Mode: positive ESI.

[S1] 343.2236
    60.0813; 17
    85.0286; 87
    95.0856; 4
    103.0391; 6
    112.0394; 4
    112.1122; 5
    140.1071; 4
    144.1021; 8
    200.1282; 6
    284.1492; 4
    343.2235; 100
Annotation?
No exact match. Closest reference: CAR 8:1 ([M+H]+ 286.2013), shifted by +57.0215 (+C2H3NO). Ion C17H31N2O5+, neutral C17H30N2O5. The scaffold is a hypothesis. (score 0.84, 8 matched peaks). Eluted at 168 s.
Peak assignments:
- 60.0813 C3H10N+
- 85.0286 C4H5O2+
- 112.0394 C5H6NO2+
- 144.1021 C7H14NO2+
- 200.1282 C10H18NO3+
- 284.1492 C14H22NO5+ (C3H9N lost)
- 343.2235 C17H31N2O5+ precursor

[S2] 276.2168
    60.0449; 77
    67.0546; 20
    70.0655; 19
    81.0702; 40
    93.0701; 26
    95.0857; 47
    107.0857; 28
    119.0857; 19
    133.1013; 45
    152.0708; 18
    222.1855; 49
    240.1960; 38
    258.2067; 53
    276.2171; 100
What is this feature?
The ion is C14H30NO4+. Eluted at 170 s.
Peak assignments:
- 60.0449 C2H6NO+
- 67.0546 C5H7+
- 70.0655 C4H8N+
- 81.0702 C6H9+
- 93.0701 C7H9+
- 95.0857 C7H11+
- 107.0857 C8H11+
- 119.0857 C9H11+
- 133.1013 C10H13+
- 222.1855 C14H24NO+ (3 H2O lost)
- 240.1960 C14H26NO2+ (2 H2O lost)
- 258.2067 C14H28NO3+ (H2O lost)
- 276.2171 C14H30NO4+ precursor

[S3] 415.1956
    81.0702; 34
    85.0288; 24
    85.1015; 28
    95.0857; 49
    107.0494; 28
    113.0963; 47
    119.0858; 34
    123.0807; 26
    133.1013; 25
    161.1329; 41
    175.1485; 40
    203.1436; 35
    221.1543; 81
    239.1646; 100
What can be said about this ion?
The ion is C20H31O9+. Eluted at 187 s.
Peak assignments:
- 81.0702 C6H9+
- 85.0288 C4H5O2+
- 85.1015 C6H13+
- 95.0857 C7H11+
- 107.0494 C7H7O+
- 113.0963 C7H13O+
- 119.0858 C9H11+
- 123.0807 C8H11O+
- 133.1013 C10H13+
- 161.1329 C12H17+
- 175.1485 C13H19+
- 203.1436 C14H19O+
- 221.1543 C14H21O2+
- 239.1646 C14H23O3+

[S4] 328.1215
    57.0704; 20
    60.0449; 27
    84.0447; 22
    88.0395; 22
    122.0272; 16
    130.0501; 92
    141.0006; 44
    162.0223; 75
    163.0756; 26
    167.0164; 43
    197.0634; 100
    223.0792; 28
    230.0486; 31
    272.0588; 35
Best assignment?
Ion C15H22NO5S+, likely [M+H]+ of C15H21NO5S; structure open. Class: Carboxylic acids and derivatives. Eluted at 210 s.
Ranked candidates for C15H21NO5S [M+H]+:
- 9% CC(=O)NC(CSc1cc(O)c(C(C)(C)C)cc1O)C(=O)O (in silico)
- 3% CC(=O)NC(CSc1c(O)ccc(O)c1C(C)(C)C)C(=O)O (in silico)
- 88% not listed
Peak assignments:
- 57.0704 C4H9+
- 60.0449 C2H6NO+
- 84.0447 C4H6NO+
- 88.0395 C3H6NO2+
- 122.0272 C3H8NO2S+
- 130.0501 C5H8NO3+
- 141.0006 C6H5O2S+
- 162.0223 C5H8NO3S+
- 163.0756 C10H11O2+
- 167.0164 C8H7O2S+
- 197.0634 C10H13O2S+
- 223.0792 C12H15O2S+
- 230.0486 C9H12NO4S+ (C6H10O lost)
- 272.0588 C11H14NO5S+ (C4H8 lost)

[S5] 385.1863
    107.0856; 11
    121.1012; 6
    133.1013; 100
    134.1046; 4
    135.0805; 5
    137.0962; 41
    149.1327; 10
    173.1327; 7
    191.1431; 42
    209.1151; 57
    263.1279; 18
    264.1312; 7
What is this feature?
Ion C19H29O8+, likely [M+H]+ of C19H28O8; structure open. Class: Fatty Acyls. Eluted at 157 s.
Ranked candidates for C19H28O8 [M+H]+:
- 13% CC1=CC(=O)CC(C)(C)C1C=CC(C)OC1OC(C(=O)O)C(O)C(O)C1O (in silico)
- 87% not listed
Peak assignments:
- 107.0856 C8H11+
- 121.1012 C9H13+
- 133.1013 C10H13+
- 135.0805 C9H11O+
- 137.0962 C9H13O+
- 149.1327 C11H17+
- 173.1327 C13H17+
- 191.1431 C13H19O+
- 263.1279 C15H19O4+

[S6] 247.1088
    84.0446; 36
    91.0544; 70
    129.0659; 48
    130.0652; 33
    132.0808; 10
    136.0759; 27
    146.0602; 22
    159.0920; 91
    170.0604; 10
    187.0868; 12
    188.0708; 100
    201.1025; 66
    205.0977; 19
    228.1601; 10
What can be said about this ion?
Formula C13H14N2O3, ion [M+H]+. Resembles N-Acetyltryptophan (CC(=O)NC(Cc1c[nH]c2ccccc12)C(=O)O) but not peak for peak; possibly an isomer. (Organic acids and derivatives > Carboxylic acids and derivatives). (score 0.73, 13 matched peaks). Eluted at 151 s.
Peak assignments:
- 130.0652 C9H8N+
- 132.0808 C9H10N+
- 146.0602 C9H8NO+
- 159.0920 C10H11N2+ (C3H4O3 lost)
- 170.0604 C11H8NO+ (C2H7NO2 lost)
- 187.0868 C11H11N2O+ (C2H4O2 lost)
- 188.0708 C11H10NO2+ (C2H5NO lost)
- 201.1025 C12H13N2O+ (CH2O2 lost)
- 205.0977 C11H13N2O2+ (C2H2O lost)

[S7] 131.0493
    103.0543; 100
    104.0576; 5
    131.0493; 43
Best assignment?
The ion is C9H7O+. Eluted at 155 s.
Ranked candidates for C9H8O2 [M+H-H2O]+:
- 30% Cinnamic acid, O=C(O)C=Cc1ccccc1
- 70% not listed
Peak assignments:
- 103.0543 C8H7+ (CO lost)
- 131.0493 C9H7O+ precursor

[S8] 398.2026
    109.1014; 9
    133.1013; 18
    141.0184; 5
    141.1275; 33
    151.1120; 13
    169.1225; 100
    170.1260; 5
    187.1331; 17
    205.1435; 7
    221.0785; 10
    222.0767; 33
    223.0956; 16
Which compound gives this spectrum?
Ion C16H32NO10+, likely [M+NH4]+ of C16H28O10; structure open. Eluted at 147 s.
Peak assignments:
- 109.1014 C8H13+
- 133.1013 C10H13+
- 141.0184 C6H5O4+
- 141.1275 C9H17O+
- 151.1120 C10H15O+
- 169.1225 C10H17O2+
- 187.1331 C10H19O3+
- 205.1435 C10H21O4+

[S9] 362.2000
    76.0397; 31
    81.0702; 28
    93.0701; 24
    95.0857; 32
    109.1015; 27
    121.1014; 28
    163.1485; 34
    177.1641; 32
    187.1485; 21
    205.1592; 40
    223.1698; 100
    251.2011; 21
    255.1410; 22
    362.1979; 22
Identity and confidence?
Ion C17H32NO5S+, likely [M+H]+ of C17H31NO5S; structure open. Eluted at 177 s.
Peak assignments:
- 76.0397 C2H6NO2+
- 81.0702 C6H9+
- 93.0701 C7H9+
- 95.0857 C7H11+
- 109.1015 C8H13+
- 121.1014 C9H13+
- 163.1485 C12H19+
- 177.1641 C13H21+
- 187.1485 C14H19+
- 205.1592 C14H21O+
- 223.1698 C14H23O2+
- 251.2011 C16H27O2+
- 255.1410 C14H23O2S+
- 362.1979 C17H32NO5S+ precursor

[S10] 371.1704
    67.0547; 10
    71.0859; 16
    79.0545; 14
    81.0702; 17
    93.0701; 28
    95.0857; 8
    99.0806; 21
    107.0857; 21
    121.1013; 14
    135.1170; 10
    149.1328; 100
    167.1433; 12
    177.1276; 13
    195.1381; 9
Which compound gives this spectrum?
The ion is C18H27O8+. Another ion of the same compound would help confirm this. Eluted at 167 s.
Peak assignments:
- 67.0547 C5H7+
- 71.0859 C5H11+
- 79.0545 C6H7+
- 81.0702 C6H9+
- 93.0701 C7H9+
- 95.0857 C7H11+
- 99.0806 C6H11O+
- 107.0857 C8H11+
- 121.1013 C9H13+
- 135.1170 C10H15+
- 149.1328 C11H17+
- 167.1433 C11H19O+
- 177.1276 C12H17O+
- 195.1381 C12H19O2+

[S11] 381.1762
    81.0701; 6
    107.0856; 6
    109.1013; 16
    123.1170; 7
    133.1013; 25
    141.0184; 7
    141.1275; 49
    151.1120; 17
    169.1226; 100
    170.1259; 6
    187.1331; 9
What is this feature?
Ion C16H29O10+, likely [M+H]+ of C16H28O10; structure open. Eluted at 147 s.
Peak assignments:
- 81.0701 C6H9+
- 107.0856 C8H11+
- 109.1013 C8H13+
- 123.1170 C9H15+
- 133.1013 C10H13+
- 141.0184 C6H5O4+
- 141.1275 C9H17O+
- 151.1120 C10H15O+
- 169.1226 C10H17O2+
- 187.1331 C10H19O3+

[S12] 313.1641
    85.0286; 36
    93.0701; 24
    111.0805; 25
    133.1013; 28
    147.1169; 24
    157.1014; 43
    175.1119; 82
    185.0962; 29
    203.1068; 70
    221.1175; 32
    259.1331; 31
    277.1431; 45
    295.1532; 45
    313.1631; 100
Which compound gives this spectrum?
No confident match or formula. Eluted at 145 s.

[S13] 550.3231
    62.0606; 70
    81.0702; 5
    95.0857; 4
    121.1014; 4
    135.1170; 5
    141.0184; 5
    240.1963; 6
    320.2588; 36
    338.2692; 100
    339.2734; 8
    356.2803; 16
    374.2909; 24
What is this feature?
The ion is C26H48NO11+. Eluted at 174 s.
Peak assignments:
- 62.0606 C2H8NO+
- 81.0702 C6H9+
- 95.0857 C7H11+
- 121.1014 C9H13+
- 135.1170 C10H15+
- 141.0184 C6H5O4+
- 240.1963 C14H26NO2+
- 320.2588 C20H34NO2+
- 338.2692 C20H36NO3+
- 356.2803 C20H38NO4+
- 374.2909 C20H40NO5+

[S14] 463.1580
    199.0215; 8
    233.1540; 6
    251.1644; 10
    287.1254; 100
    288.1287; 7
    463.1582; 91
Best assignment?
Ion C21H28NaO10+, likely [M+Na]+ of C21H28O10; structure open. Eluted at 176 s.
Ranked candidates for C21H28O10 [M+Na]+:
- 44% gamma-CEHC glucuronide, Cc1c(OC2OC(C(=O)O)C(O)C(O)C2O)cc2c(c1C)OC(C)(CCC(=O)O)CC2
- 56% not listed
Peak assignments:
- 199.0215 C6H8NaO6+
- 233.1540 C15H21O2+
- 251.1644 C15H23O3+
- 287.1254 C15H20NaO4+
- 463.1582 C21H28NaO10+ precursor

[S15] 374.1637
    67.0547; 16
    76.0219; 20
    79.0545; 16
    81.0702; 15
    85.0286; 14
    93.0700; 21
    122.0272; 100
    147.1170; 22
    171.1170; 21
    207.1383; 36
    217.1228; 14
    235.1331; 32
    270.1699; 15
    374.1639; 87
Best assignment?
The ion is C17H28NO6S+. Class: Carboxylic acids and derivatives. Eluted at 171 s.
Peak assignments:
- 67.0547 C5H7+
- 76.0219 C2H6NS+
- 79.0545 C6H7+
- 81.0702 C6H9+
- 85.0286 C4H5O2+
- 93.0700 C7H9+
- 122.0272 C3H8NO2S+
- 147.1170 C11H15+
- 171.1170 C13H15+
- 207.1383 C13H19O2+
- 217.1228 C14H17O2+
- 235.1331 C14H19O3+
- 270.1699 C14H24NO4+
- 374.1639 C17H28NO6S+ precursor

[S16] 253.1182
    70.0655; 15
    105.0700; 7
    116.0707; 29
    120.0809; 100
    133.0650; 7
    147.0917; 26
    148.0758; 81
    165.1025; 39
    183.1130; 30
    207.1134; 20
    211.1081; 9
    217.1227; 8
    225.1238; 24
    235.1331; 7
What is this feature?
Ion C12H17N2O4+, likely [M+H]+ of C12H16N2O4; structure open. Class: Carboxylic acids and derivatives. Eluted at 132 s.
Ranked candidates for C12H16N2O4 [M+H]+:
- 17% CC(=O)NC(CCCn1cccc1C=O)C(=O)O (in silico)
- 83% not listed
Peak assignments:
- 70.0655 C4H8N+
- 105.0700 C8H9+
- 116.0707 C5H10NO2+
- 120.0809 C8H10N+
- 133.0650 C9H9O+
- 147.0917 C9H11N2+
- 148.0758 C9H10NO+
- 165.1025 C9H13N2O+ (C3H4O3 lost)
- 183.1130 C9H15N2O2+ (C3H2O2 lost)
- 207.1134 C11H15N2O2+ (CH2O2 lost)
- 211.1081 C10H15N2O3+ (C2H2O lost)
- 225.1238 C11H17N2O3+ (CO lost)

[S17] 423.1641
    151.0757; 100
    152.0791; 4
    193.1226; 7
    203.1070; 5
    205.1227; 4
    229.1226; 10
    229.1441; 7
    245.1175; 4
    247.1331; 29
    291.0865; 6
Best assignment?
The ion is C21H27O9+. Eluted at 184 s.
Peak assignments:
- 151.0757 C9H11O2+
- 193.1226 C12H17O2+
- 203.1070 C13H15O2+
- 205.1227 C13H17O2+
- 229.1226 C15H17O2+
- 229.1441 C12H21O4+
- 245.1175 C15H17O3+
- 247.1331 C15H19O3+
- 291.0865 C15H15O6+

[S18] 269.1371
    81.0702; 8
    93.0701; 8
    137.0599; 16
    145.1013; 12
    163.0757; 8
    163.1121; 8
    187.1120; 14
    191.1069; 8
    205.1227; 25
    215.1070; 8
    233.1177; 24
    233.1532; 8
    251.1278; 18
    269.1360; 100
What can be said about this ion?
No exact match. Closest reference: Dihydroartemisinin, CC1CCC2C(C)C(O)OC3OC4(C)CCC1C32OO4 ([M+H-H2O]+ 267.1591), shifted by +1.9793 (+O -CH2). That gives C14H21O5+. The formula is firmer than the structure. Eluted at 170 s.
Peak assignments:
- 81.0702 C6H9+
- 93.0701 C7H9+
- 137.0599 C8H9O2+
- 145.1013 C11H13+
- 163.0757 C10H11O2+
- 163.1121 C11H15O+
- 187.1120 C13H15O+ (CH6O4 lost)
- 191.1069 C12H15O2+ (C2H6O3 lost)
- 205.1227 C13H17O2+ (CH2O2 + H2O lost)
- 215.1070 C14H15O2+ (3 H2O lost)
- 233.1177 C14H17O3+ (2 H2O lost)
- 251.1278 C14H19O4+ (H2O lost)
- 269.1360 C14H21O5+ precursor

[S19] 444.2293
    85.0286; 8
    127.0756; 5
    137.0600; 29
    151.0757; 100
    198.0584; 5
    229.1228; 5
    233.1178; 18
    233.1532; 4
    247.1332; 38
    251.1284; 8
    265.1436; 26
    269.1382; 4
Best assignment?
Unassigned. Eluted at 173 s.

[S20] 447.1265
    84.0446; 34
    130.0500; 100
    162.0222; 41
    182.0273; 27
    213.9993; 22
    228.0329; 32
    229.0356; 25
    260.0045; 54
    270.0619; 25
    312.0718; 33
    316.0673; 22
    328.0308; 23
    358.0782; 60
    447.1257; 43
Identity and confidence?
Ion C18H27N2O7S2+, likely [M+H]+ of C18H26N2O7S2; structure open. Class: Carboxylic acids and derivatives. Eluted at 153 s.
Peak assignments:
- 84.0446 C4H6NO+
- 130.0500 C5H8NO3+
- 162.0222 C5H8NO3S+
- 182.0273 C8H8NO2S+
- 228.0329 C9H10NO4S+
- 260.0045 C9H10NO4S2+
- 312.0718 C14H18NO3S2+
- 316.0673 C13H18NO4S2+
- 328.0308 C13H14NO5S2+
- 358.0782 C15H20NO5S2+ (C3H7NO2 lost)
- 447.1257 C18H27N2O7S2+ precursor

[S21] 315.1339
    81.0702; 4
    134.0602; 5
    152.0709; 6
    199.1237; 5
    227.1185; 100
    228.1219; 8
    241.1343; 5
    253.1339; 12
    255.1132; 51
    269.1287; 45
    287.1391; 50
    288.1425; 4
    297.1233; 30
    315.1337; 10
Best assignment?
Ion C17H19N2O4+, likely [M+H]+ of C17H18N2O4; structure open. Class: Tetrapyrroles and derivatives. Eluted at 195 s.
Ranked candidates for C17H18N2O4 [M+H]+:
- 27% C=CC1=C(C)C(=O)NC1=Cc1[nH]c(C=O)c(CCC(=O)O)c1C
- 6% C=CC1=C(C)C(=Cc2[nH]c(C=O)c(CCC(=O)O)c2C)NC1=O
- 67% not listed
Peak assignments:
- 81.0702 C6H9+
- 134.0602 C8H8NO+
- 152.0709 C8H10NO2+
- 199.1237 C13H15N2+
- 227.1185 C14H15N2O+ (C3H4O3 lost)
- 241.1343 C15H17N2O+ (C2H2O3 lost)
- 253.1339 C16H17N2O+ (CH2O3 lost)
- 255.1132 C15H15N2O2+ (C2H4O2 lost)
- 269.1287 C16H17N2O2+ (CH2O2 lost)
- 287.1391 C16H19N2O3+ (CO lost)
- 297.1233 C17H17N2O3+ (H2O lost)
- 315.1337 C17H19N2O4+ precursor

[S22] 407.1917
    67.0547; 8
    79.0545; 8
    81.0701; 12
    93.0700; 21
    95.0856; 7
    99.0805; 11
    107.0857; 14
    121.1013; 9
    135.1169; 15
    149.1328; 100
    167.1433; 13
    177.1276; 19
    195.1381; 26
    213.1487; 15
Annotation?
The ion is C18H31O10+. Eluted at 167 s.
Peak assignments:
- 67.0547 C5H7+
- 79.0545 C6H7+
- 81.0701 C6H9+
- 93.0700 C7H9+
- 95.0856 C7H11+
- 99.0805 C6H11O+
- 107.0857 C8H11+
- 121.1013 C9H13+
- 135.1169 C10H15+
- 149.1328 C11H17+
- 167.1433 C11H19O+
- 177.1276 C12H17O+
- 195.1381 C12H19O2+
- 213.1487 C12H21O3+

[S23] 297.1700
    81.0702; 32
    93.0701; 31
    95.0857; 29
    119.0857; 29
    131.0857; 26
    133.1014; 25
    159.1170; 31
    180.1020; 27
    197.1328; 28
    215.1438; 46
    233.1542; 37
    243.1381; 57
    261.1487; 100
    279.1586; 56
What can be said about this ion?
The ion is C16H25O5+. Eluted at 211 s.
Peak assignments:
- 81.0702 C6H9+
- 93.0701 C7H9+
- 95.0857 C7H11+
- 119.0857 C9H11+
- 131.0857 C10H11+
- 133.1014 C10H13+
- 159.1170 C12H15+
- 197.1328 C15H17+
- 215.1438 C15H19O+ (CH6O4 lost)
- 233.1542 C15H21O2+ (CH2O2 + H2O lost)
- 243.1381 C16H19O2+ (3 H2O lost)
- 261.1487 C16H21O3+ (2 H2O lost)
- 279.1586 C16H23O4+ (H2O lost)

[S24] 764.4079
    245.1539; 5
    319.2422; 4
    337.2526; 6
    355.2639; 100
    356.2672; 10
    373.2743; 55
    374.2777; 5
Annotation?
Ion C36H62NO16+, likely [M+NH4]+ of C36H58O16; structure open. Class: Steroids and steroid derivatives. Eluted at 215 s.
Ranked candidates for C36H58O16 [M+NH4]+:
- 6% CC(CCC(=O)O)C1CCC2C3C(O)CC4CC(OC5OC(C(=O)O)C(O)C(OC6OC(CO)C(O)C(O)C6O)C5O)CCC4(C)C3CC(O)C12C (in silico)
- 5% CC(CCC(=O)O)C1CCC2C3C(O)CC4CC(OC5OC(C(=O)O)C(OC6OC(CO)C(O)C(O)C6O)C(O)C5O)CCC4(C)C3CC(O)C12C (in silico)
- 89% not listed
Peak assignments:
- 245.1539 C16H21O2+
- 319.2422 C24H31+
- 337.2526 C24H33O+
- 355.2639 C24H35O2+
- 373.2743 C24H37O3+

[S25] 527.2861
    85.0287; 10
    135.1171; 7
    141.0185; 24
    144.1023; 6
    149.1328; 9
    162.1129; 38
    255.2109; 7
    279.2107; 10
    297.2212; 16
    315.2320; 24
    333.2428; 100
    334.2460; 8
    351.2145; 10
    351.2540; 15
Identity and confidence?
Ion C27H43O10+, likely [M+H]+ of C27H42O10; structure open. Eluted at 194 s.
Peak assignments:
- 85.0287 C4H5O2+
- 135.1171 C10H15+
- 141.0185 C6H5O4+
- 149.1328 C11H17+
- 255.2109 C19H27+
- 279.2107 C21H27+
- 297.2212 C21H29O+
- 315.2320 C21H31O2+
- 333.2428 C21H33O3+
- 351.2540 C21H35O4+

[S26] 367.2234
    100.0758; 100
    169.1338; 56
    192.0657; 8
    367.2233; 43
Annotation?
Tentative composition C19H31N2O5+. Another ion of the same compound would help confirm this. Eluted at 127 s.
Peak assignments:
- 100.0758 C5H10NO+
- 169.1338 C9H17N2O+
- 192.0657 C10H10NO3+
- 367.2233 C19H31N2O5+ precursor

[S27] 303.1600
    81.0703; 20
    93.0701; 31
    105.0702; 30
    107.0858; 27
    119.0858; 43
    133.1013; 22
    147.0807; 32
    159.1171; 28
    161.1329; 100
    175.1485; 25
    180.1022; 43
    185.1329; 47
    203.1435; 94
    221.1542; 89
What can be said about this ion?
Tentative composition C18H23O4+. May be an in-source fragment. Eluted at 179 s.
Peak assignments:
- 81.0703 C6H9+
- 93.0701 C7H9+
- 105.0702 C8H9+
- 107.0858 C8H11+
- 119.0858 C9H11+
- 133.1013 C10H13+
- 147.0807 C10H11O+
- 159.1171 C12H15+
- 161.1329 C12H17+
- 175.1485 C13H19+
- 185.1329 C14H17+
- 203.1435 C14H19O+
- 221.1542 C14H21O2+ (C4H2O2 lost)

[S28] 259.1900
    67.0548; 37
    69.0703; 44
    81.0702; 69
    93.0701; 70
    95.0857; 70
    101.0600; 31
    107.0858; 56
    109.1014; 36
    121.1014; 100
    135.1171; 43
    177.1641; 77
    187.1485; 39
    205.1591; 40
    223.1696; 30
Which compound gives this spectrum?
Ion C14H27O4+, likely [M+H]+ of C14H26O4; structure open. Eluted at 203 s.
Peak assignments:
- 67.0548 C5H7+
- 69.0703 C5H9+
- 81.0702 C6H9+
- 93.0701 C7H9+
- 95.0857 C7H11+
- 101.0600 C5H9O2+
- 107.0858 C8H11+
- 109.1014 C8H13+
- 121.1014 C9H13+
- 135.1171 C10H15+
- 177.1641 C13H21+ (CH6O4 lost)
- 187.1485 C14H19+ (H8O4 lost)
- 205.1591 C14H21O+ (3 H2O lost)
- 223.1696 C14H23O2+ (2 H2O lost)

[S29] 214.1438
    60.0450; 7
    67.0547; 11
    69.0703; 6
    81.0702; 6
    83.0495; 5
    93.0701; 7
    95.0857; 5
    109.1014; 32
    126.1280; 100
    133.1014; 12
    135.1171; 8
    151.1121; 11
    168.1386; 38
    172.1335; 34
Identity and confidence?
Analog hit: 1-acetamido-4-methylcyclohexane-1-carboxylic acid | CC(=O)NC1(C(=O)O)CCC(C)CC1 | [M+H]+ | delta +14.0157 | +CH2. That gives C11H19NO3 ([M+H]+). Treat the relationship as a lead only. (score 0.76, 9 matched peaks). Eluted at 200 s.
Peak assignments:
- 60.0450 C2H6NO+
- 67.0547 C5H7+
- 69.0703 C5H9+
- 81.0702 C6H9+
- 93.0701 C7H9+
- 95.0857 C7H11+
- 109.1014 C8H13+
- 126.1280 C8H16N+ (C3H4O3 lost)
- 168.1386 C10H18NO+ (CH2O2 lost)
- 172.1335 C9H18NO2+ (C2H2O lost)

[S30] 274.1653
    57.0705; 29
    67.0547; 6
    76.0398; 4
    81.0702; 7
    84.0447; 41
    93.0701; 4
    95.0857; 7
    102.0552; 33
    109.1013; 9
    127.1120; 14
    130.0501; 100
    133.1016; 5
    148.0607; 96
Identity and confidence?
Neutral formula C13H23NO5 ([M+H]+); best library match Glu-C8:0, SMILES CCCCCCCC(=O)NC(CCC(=O)O)C(=O)O. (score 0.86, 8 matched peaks). Eluted at 205 s.
Peak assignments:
- 57.0705 C4H9+
- 67.0547 C5H7+
- 84.0447 C4H6NO+
- 102.0552 C4H8NO2+
- 109.1013 C8H13+
- 127.1120 C8H15O+
- 130.0501 C5H8NO3+
- 148.0607 C5H10NO4+

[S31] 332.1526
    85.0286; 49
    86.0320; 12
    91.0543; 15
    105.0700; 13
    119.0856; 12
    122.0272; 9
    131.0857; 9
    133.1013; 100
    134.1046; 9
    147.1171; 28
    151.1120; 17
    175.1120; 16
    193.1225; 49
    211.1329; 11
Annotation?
The ion is C15H26NO5S+. Eluted at 149 s.
Peak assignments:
- 85.0286 C4H5O2+
- 91.0543 C7H7+
- 105.0700 C8H9+
- 119.0856 C9H11+
- 122.0272 C3H8NO2S+
- 131.0857 C10H11+
- 133.1013 C10H13+
- 147.1171 C11H15+
- 151.1120 C10H15O+
- 175.1120 C12H15O+
- 193.1225 C12H17O2+
- 211.1329 C12H19O3+

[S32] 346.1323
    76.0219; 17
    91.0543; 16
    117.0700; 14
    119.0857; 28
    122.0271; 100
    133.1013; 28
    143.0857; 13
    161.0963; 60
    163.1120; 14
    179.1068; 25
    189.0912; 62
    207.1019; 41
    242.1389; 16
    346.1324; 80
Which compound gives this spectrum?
Ion C15H24NO6S+, likely [M+H]+ of C15H23NO6S; structure open. Eluted at 139 s.
Peak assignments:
- 76.0219 C2H6NS+
- 91.0543 C7H7+
- 117.0700 C9H9+
- 119.0857 C9H11+
- 122.0271 C3H8NO2S+
- 133.1013 C10H13+
- 143.0857 C11H11+
- 161.0963 C11H13O+
- 163.1120 C11H15O+
- 179.1068 C11H15O2+
- 189.0912 C12H13O2+
- 207.1019 C12H15O3+
- 242.1389 C12H20NO4+
- 346.1324 C15H24NO6S+ precursor

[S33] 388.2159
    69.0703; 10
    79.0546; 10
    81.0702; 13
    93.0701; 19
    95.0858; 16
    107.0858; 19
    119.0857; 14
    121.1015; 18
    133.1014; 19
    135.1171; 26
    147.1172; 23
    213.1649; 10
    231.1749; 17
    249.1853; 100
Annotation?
The ion is C19H34NO5S+. Eluted at 188 s.
Peak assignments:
- 69.0703 C5H9+
- 79.0546 C6H7+
- 81.0702 C6H9+
- 93.0701 C7H9+
- 95.0858 C7H11+
- 107.0858 C8H11+
- 119.0857 C9H11+
- 121.1015 C9H13+
- 133.1014 C10H13+
- 135.1171 C10H15+
- 147.1172 C11H15+
- 213.1649 C16H21+
- 231.1749 C16H23O+
- 249.1853 C16H25O2+

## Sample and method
Species: Homo sapiens
MS platform: Q Exactive
Preparation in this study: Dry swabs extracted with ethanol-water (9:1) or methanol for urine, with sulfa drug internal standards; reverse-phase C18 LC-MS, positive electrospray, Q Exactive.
Run details: clinical group: healthy; method: C18 positive ESI, Q Exactive; material: urine; extract: methanol
Title: Amerindians UrbanizationGradient
Tags: feces, urine, skin, urban
Repository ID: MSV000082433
